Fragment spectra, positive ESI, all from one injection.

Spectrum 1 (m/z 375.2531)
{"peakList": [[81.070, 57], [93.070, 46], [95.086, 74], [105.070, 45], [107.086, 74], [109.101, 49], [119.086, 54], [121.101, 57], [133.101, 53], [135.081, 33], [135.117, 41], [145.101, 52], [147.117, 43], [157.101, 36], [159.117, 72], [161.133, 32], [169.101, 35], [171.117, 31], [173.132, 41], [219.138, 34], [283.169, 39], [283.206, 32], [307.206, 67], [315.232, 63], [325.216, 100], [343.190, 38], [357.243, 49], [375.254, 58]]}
The ion is C23H35O4+. Elutes at 9.9 min.
Peak assignments: m/z 81.070 C6H9+ | m/z 93.070 C7H9+ | m/z 95.086 C7H11+ | m/z 105.070 C8H9+ | m/z 107.086 C8H11+ | m/z 109.101 C8H13+ | m/z 119.086 C9H11+ | m/z 121.101 C9H13+ | m/z 135.081 C9H11O+ | m/z 135.117 C10H15+ | m/z 145.101 C11H13+ | m/z 147.117 C11H15+ | m/z 157.101 C12H13+ | m/z 159.117 C12H15+ | m/z 161.133 C12H17+ | m/z 169.101 C13H13+ | m/z 171.117 C13H15+ | m/z 173.132 C13H17+ | m/z 219.138 C14H19O2+ | m/z 283.206 C20H27O+ (loss of C3H8O3) | m/z 307.206 C22H27O+ (loss of CH8O3) | m/z 315.232 C21H31O2+ (loss of C2H4O2) | m/z 325.216 C22H29O2+ (loss of CH6O2) | m/z 357.243 C23H33O3+ (loss of H2O) | m/z 375.254 precursor

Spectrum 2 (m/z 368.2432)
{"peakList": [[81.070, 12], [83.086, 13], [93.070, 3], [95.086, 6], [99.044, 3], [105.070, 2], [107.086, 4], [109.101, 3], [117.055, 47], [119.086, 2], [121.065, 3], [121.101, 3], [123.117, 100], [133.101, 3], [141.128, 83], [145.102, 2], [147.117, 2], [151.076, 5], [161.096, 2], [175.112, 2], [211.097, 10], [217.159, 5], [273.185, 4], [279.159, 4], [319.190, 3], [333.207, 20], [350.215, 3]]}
The ion is C20H34NO5+. Elutes at 10.0 min.
Peak assignments: m/z 81.070 C6H9+ | m/z 83.086 C6H11+ | m/z 95.086 C7H11+ | m/z 117.055 C5H9O3+ | m/z 123.117 C9H15+ | m/z 141.128 C9H17O+ | m/z 151.076 C9H11O2+ | m/z 211.097 C11H15O4+ | m/z 217.159 C15H21O+ | m/z 273.185 C18H25O2+ (loss of C2H9NO3) | m/z 333.207 C20H29O4+ (loss of H2O + NH3)

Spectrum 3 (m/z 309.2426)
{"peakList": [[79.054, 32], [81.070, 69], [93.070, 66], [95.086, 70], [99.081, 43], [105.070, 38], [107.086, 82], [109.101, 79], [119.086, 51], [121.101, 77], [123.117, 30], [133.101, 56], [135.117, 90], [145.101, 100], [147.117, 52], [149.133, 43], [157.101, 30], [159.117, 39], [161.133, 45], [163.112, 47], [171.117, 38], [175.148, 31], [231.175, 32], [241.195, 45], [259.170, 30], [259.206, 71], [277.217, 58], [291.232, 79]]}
The ion is C19H33O3+. Elutes at 10.0 min.
Peak assignments: m/z 79.054 C6H7+ | m/z 81.070 C6H9+ | m/z 93.070 C7H9+ | m/z 95.086 C7H11+ | m/z 99.081 C6H11O+ | m/z 105.070 C8H9+ | m/z 107.086 C8H11+ | m/z 109.101 C8H13+ | m/z 119.086 C9H11+ | m/z 121.101 C9H13+ | m/z 123.117 C9H15+ | m/z 135.117 C10H15+ | m/z 145.101 C11H13+ | m/z 147.117 C11H15+ | m/z 149.133 C11H17+ | m/z 157.101 C12H13+ | m/z 159.117 C12H15+ | m/z 161.133 C12H17+ | m/z 163.112 C11H15O+ | m/z 175.148 C13H19+ | m/z 231.175 C16H23O+ (loss of C3H10O2) | m/z 241.195 C18H25+ (loss of CH8O3) | m/z 259.206 C18H27O+ (loss of CH6O2) | m/z 277.217 C18H29O2+ (loss of CH4O) | m/z 291.232 C19H31O2+ (loss of H2O)

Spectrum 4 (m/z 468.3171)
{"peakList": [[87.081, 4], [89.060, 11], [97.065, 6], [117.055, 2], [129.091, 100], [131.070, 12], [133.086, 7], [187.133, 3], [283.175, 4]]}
C22H46NO9+; most likely C22H42O9 as [M+NH4]+. No structure assigned. Elutes at 10.0 min.
Peak assignments: m/z 87.081 C5H11O+ | m/z 89.060 C4H9O2+ | m/z 97.065 C6H9O+ | m/z 129.091 C7H13O2+ | m/z 131.070 C6H11O3+ | m/z 283.175 C12H27O7+

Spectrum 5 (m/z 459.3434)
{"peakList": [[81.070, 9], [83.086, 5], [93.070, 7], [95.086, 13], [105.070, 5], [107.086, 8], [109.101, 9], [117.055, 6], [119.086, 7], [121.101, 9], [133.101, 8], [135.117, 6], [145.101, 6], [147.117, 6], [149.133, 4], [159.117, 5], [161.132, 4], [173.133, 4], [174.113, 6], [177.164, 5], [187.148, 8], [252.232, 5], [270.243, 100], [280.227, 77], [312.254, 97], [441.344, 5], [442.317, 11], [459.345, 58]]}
Tentative composition C24H47N2O6+. Elutes at 10.0 min.
Peak assignments: m/z 81.070 C6H9+ | m/z 83.086 C6H11+ | m/z 93.070 C7H9+ | m/z 95.086 C7H11+ | m/z 105.070 C8H9+ | m/z 107.086 C8H11+ | m/z 109.101 C8H13+ | m/z 117.055 C5H9O3+ | m/z 119.086 C9H11+ | m/z 121.101 C9H13+ | m/z 135.117 C10H15+ | m/z 145.101 C11H13+ | m/z 147.117 C11H15+ | m/z 149.133 C11H17+ | m/z 159.117 C12H15+ | m/z 161.132 C12H17+ | m/z 173.133 C13H17+ | m/z 174.113 C8H16NO3+ | m/z 177.164 C13H21+ | m/z 187.148 C14H19+ | m/z 252.232 C16H30NO+ | m/z 270.243 C16H32NO2+ | m/z 280.227 C17H30NO2+ | m/z 312.254 C18H34NO3+ | m/z 442.317 C24H44NO6+ (loss of NH3) | m/z 459.345 precursor

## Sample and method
Source given for the study: environmental samples
Instrument: Q Exactive
Study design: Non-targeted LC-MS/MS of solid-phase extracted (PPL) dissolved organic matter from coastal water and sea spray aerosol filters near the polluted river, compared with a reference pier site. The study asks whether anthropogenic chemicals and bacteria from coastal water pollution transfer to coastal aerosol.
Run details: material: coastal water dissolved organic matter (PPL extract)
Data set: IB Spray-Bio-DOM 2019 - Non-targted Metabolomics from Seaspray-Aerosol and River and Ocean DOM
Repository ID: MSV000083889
